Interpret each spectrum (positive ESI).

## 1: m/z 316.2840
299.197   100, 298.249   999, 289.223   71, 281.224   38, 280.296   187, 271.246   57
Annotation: The ion is C18H38NO3+. (p = 0.92). It comes off at 10.7 min.

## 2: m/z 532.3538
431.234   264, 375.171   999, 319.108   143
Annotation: Best formula C31H50NO4P as [M+H]+; not identified further. It comes off at 12.1 min.

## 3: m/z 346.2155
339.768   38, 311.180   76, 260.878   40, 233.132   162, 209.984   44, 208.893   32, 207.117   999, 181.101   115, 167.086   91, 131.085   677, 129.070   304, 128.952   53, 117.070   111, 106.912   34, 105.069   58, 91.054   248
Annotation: Ion formula probably C24H28NO+. (p = 0.82). It comes off at 16.7 min.

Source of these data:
Species: Homo sapiens
Instrument: LTQ Orbitrap Velos
Preparation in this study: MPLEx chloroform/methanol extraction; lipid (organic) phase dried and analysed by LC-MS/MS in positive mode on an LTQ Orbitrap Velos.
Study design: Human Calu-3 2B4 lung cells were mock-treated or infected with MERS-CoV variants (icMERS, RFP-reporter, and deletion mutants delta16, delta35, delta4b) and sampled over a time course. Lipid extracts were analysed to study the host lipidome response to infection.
Run details: material: Calu-3 2B4 cells; time: 12 hours; method: lipidomics, positive mode; treatment: MERS-CoV delta4b mutant infection
Project: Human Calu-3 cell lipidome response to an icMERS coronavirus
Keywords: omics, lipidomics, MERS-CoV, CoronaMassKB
